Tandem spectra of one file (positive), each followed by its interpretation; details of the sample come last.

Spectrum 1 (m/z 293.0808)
81.070,627 84.081,452
93.070,357 95.086,533
119.085,2208 124.952,309
137.096,1267 147.080,903
165.091,1855 219.080,746 [C16H11O+ loss of C2H2O3]
229.123,474 237.091,956 [C16H13O2+ loss of C2O2]
247.075,10000 [C17H11O2+ loss of CH2O2] 248.038,382
265.085,3892 [C17H13O3+ loss of CO] 275.071,2136 [C18H11O3+ loss of H2O]
293.079,5767 [precursor]
Ion formula C18H13O4+; adduct and structure open. Estimated probability 1.00. RT 3.3 min.

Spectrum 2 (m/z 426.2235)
70.065,426 [C4H8N+] 86.092,355
97.101,364 [C7H13+] 110.071,1005 [C5H8N3+]
171.175,323 [C11H23O+] 316.165,1287 [C17H22N3O3+]
318.181,326 [C17H24N3O3+] 334.176,1332 [C17H24N3O4+ loss of C3H8O3]
352.187,640 [C17H26N3O5+ loss of C3H6O2] 353.210,446
380.218,6370 [C19H30N3O5+ loss of CH2O2] 426.223,10000 [precursor]
Ion formula probably C20H32N3O7+. Another ion of the same compound would help confirm this. Estimated probability 0.51. RT 3.3 min.

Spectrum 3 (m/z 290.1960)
88.040,967 [C3H6NO2+] 138.127,316
166.123,1053 182.154,1417 [C11H20NO+]
184.133,10000 [C10H18NO2+] 191.106,370
208.133,1482 [C12H18NO2+ loss of C2H10O3] 212.164,734 [C12H22NO2+ loss of C2H6O3]
228.196,634 [C13H26NO2+ loss of CH2O3] 230.176,727 [C12H24NO3+ loss of C2H4O2]
244.154,504 [C12H22NO4+ loss of C2H6O] 254.175,807 [C14H24NO3+ loss of 2 H2O]
272.185,314 290.196,3257 [precursor]
C14H28NO5+; most likely C14H27NO5 as [M+H]+. No structure assigned. Estimated probability 0.99. RT 3.3 min.

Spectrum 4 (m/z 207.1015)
55.018,430 67.055,685
79.054,995 [C6H7+] 83.049,759
91.054,3718 [C7H7+] 93.033,395
93.070,467 [C7H9+] 95.049,1587
97.065,728 105.070,1544 [C8H9+]
107.049,624 111.044,2120 [C6H7O2+ loss of C6H8O]
113.060,497 117.070,1174 [C9H9+ loss of C3H6O3]
119.085,7939 [C9H11+ loss of C3H4O3] 123.044,1616 [C7H7O2+ loss of C5H8O]
125.060,435 129.070,485 [C10H9+ loss of C2H6O3]
133.065,670 [C9H9O+ loss of C3H6O2] 133.101,9512 [C10H13+ loss of C2H2O3]
141.054,716 143.085,1866 [C11H11+ loss of CH2O2 + H2O]
145.101,300 [C11H13+ loss of CH2O3] 147.080,4375 [C10H11O+ loss of C2H4O2]
161.096,8389 [C11H13O+ loss of CH2O2] 163.075,600
165.091,3586 [C10H13O2+ loss of C2H2O] 171.080,446 [C12H11O+ loss of 2 H2O]
179.107,977 [C11H15O2+ loss of CO] 189.091,4446 [C12H13O2+ loss of H2O]
207.101,10000 [precursor]
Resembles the [M+H]+ spectrum of Terrecyclic Acid (C=C1C(=O)CC2C3CCC(C(=O)O)C12CC3(C)C, m/z 249.1485); the precursor differs by -C3H6. Ion C12H15O3+, neutral C12H14O3. The link is tentative. RT 3.4 min.

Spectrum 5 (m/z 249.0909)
93.070,216 95.085,187
157.100,187 161.095,149
189.092,184 193.101,187 [C15H13+ loss of C2O2]
203.086,280 [C16H11+ loss of CH2O2] 207.080,391 [C15H11O+ loss of C2H2O]
219.080,893 [C16H11O+ loss of CH2O] 221.096,1715 [C16H13O+ loss of CO]
231.080,2568 [C17H11O+ loss of H2O] 235.075,600 [C16H11O2+ loss of CH2]
249.090,10000 [precursor]
Ion formula C17H13O2+; adduct and structure open. Estimated probability 1.00. RT 3.4 min.

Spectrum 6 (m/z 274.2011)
56.050,1284 [C3H6N+] 67.054,645 [C5H7+]
69.034,601 [C4H5O+] 71.050,570 [C4H7O+]
79.054,875 [C6H7+] 80.050,612 [C5H6N+]
81.070,671 [C6H9+] 82.065,977 [C5H8N+]
91.054,892 [C7H7+] 93.070,1281 [C7H9+]
94.065,2327 [C6H8N+] 105.070,916 [C8H9+]
107.085,697 [C8H11+] 119.085,694 [C9H11+]
121.101,596 135.117,936 [C10H15+]
147.117,1606 [C11H15+] 157.101,838 [C12H13+]
164.143,1216 [C11H18N+] 175.112,853 [C12H15O+ loss of C2H13NO3]
180.138,1603 [C11H18NO+ loss of C3H10O3] 192.138,3943 [C12H18NO+ loss of C2H10O3]
193.121,813 210.149,1854 [C12H20NO2+ loss of C2H8O2]
214.180,787 [C12H24NO2+ loss of C2H4O2] 226.180,5244 [C13H24NO2+ loss of CH4O2]
238.180,10000 [C14H24NO2+ loss of 2 H2O] 239.163,1151 [C14H23O3+ loss of H2O + NH3]
256.190,2078 [C14H26NO3+ loss of H2O] 261.276,728
274.200,743 [precursor]
C14H28NO4+; most likely C14H27NO4 as [M+H]+. No structure assigned. Estimated probability 0.96. RT 3.4 min.

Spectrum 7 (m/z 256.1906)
56.050,870 [C3H6N+] 67.055,953 [C5H7+]
69.070,508 [C5H9+] 70.065,684 [C4H8N+]
79.054,815 [C6H7+] 81.070,1039 [C6H9+]
82.065,872 [C5H8N+] 91.054,1177 [C7H7+]
93.070,1377 [C7H9+] 94.065,2554 [C6H8N+]
95.049,505 [C6H7O+] 95.085,515 [C7H11+]
105.069,424 [C8H9+] 107.049,700 [C7H7O+]
107.085,583 [C8H11+] 131.085,497 [C10H11+]
133.101,872 [C10H13+] 135.080,715 [C9H11O+]
135.116,549 [C10H15+] 141.105,429
147.117,554 [C11H15+] 157.101,858 [C12H13+ loss of C2H13NO3]
164.143,753 [C11H18N+ loss of C3H8O3] 174.127,651 [C12H16N+ loss of C2H10O3]
175.111,1368 [C12H15O+ loss of C2H11NO2] 182.154,996 [C11H20NO+ loss of C3H6O2]
192.138,4497 [C12H18NO+ loss of C2H8O2] 193.122,684 [C12H17O2+ loss of C2H9NO]
210.149,4849 [C12H20NO2+ loss of C2H6O] 217.842,394
226.180,1013 [C13H24NO2+ loss of CH2O] 238.180,10000 [C14H24NO2+ loss of H2O]
256.191,7202 [precursor]
Ion formula C14H26NO3+; adduct and structure open. Estimated probability 0.99. RT 3.4 min.

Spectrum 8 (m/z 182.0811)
58.066,2250 [C3H8N+] 136.076,9990 [C8H10NO+ loss of CH2O2]
164.070,10000 [C9H10NO2+ loss of H2O]
C9H12NO3+; most likely C9H11NO3 as [M+H]+. No structure assigned. Estimated probability 0.85. RT 3.4 min.
Candidates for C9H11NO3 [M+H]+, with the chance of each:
- Tyrosine, NC(Cc1ccc(O)cc1)C(=O)O, p=13%
- other, p=87%

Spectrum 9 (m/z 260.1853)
56.050,929 [C3H6N+] 70.065,461 [C4H8N+]
74.973,424 81.070,478 [C6H9+]
95.086,1164 [C7H11+] 101.096,471 [C6H13O+]
140.107,1929 [C8H14NO+] 158.081,558 [C7H12NO3+]
168.138,10000 [C10H18NO+ loss of C3H8O3] 186.149,8022 [C10H20NO2+ loss of C3H6O2]
194.022,390 214.085,459
214.145,693 214.180,6904 [C12H24NO2+ loss of CH2O2]
234.199,447 260.186,1906 [precursor]
Ion formula C13H26NO4+; adduct and structure open. Likely class: Carboxylic acids and derivatives. Estimated probability 1.00. RT 3.5 min.

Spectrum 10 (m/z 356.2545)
56.074,430 70.065,10000 [C4H8N+]
72.081,1442 [C4H10N+] 86.096,898 [C5H12N+]
110.071,539 [C5H8N3+] 112.112,575 [C7H14N+]
113.020,567 148.989,502
160.133,2081 [C8H18NO2+] 169.134,9214 [C9H17N2O+]
197.129,4299 [C10H17N2O2+] 208.832,587
345.004,668 356.255,859 [precursor]
C18H34N3O4+; most likely C18H33N3O4 as [M+H]+. No structure assigned. Estimated probability 0.99. RT 3.5 min.
Candidates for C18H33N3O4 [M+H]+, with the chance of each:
- CCOC(=O)C(CC(C)C)NC(=O)C(NC(=O)C1CCCN1)C(C)C (in silico), p=7%
- CCOC(=O)C(NC(=O)C(NC(=O)C1CCCN1)C(C)C)C(C)CC (in silico), p=5%
- other, p=88%

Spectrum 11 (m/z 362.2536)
70.065,410 [C4H8N+] 76.074,406
81.070,560 [C6H9+] 86.060,1210 [C4H8NO+]
86.096,550 [C5H12N+] 93.070,679 [C7H9+]
95.086,461 [C7H11+] 97.064,417 [C6H9O+]
104.071,1938 [C4H10NO2+] 107.085,471 [C8H11+]
120.081,419 [C8H10N+] 130.987,444
135.116,810 [C10H15+] 160.097,614 [C7H14NO3+]
243.159,10000 [C13H23O4+] 326.232,798 [C18H32NO4+ loss of 2 H2O]
344.243,1893 [C18H34NO5+ loss of H2O] 362.255,6943 [precursor]
Ion formula probably C18H36NO6+. Estimated probability 0.76. RT 3.5 min.

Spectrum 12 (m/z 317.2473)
79.054,928 [C6H7+] 81.070,2539 [C6H9+]
93.070,1888 [C7H9+] 95.085,2991 [C7H11+]
105.070,2004 [C8H9+] 107.085,2573 [C8H11+]
109.101,2306 [C8H13+] 110.071,1389
119.085,946 [C9H11+] 121.101,1832
131.085,1141 [C10H11+] 133.101,1257 [C10H13+]
135.117,1611 [C10H15+] 145.101,1660 [C11H13+]
147.117,2179 [C11H15+] 149.132,1497 [C11H17+]
157.101,988 [C12H13+] 159.117,2087 [C12H15+]
161.133,1648 [C12H17+] 165.127,2837
171.117,950 [C13H15+] 173.132,1219 [C13H17+]
175.148,1627 [C13H19+] 185.133,1587 [C14H17+]
187.148,1578 [C14H19+] 199.148,1136 [C15H19+]
211.148,1215 239.172,1343
248.175,1107 255.211,1571 [C19H27+ loss of C2H6O2]
271.199,1248 281.226,7788 [C21H29+ loss of 2 H2O]
294.199,966 299.128,1483
299.237,9092 [C21H31O+ loss of H2O] 317.247,10000 [precursor]
C21H32O2, [M+H]+: pregnenolone or an isomer (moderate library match). CC(=O)C1CCC2C3CC=C4CC(O)CCC4(C)C3CCC12C. Belongs to Steroids and steroid derivatives. RT 3.6 min.

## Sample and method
Source given for the study: environmental samples
Mass spectrometer: Q Exactive
Preparation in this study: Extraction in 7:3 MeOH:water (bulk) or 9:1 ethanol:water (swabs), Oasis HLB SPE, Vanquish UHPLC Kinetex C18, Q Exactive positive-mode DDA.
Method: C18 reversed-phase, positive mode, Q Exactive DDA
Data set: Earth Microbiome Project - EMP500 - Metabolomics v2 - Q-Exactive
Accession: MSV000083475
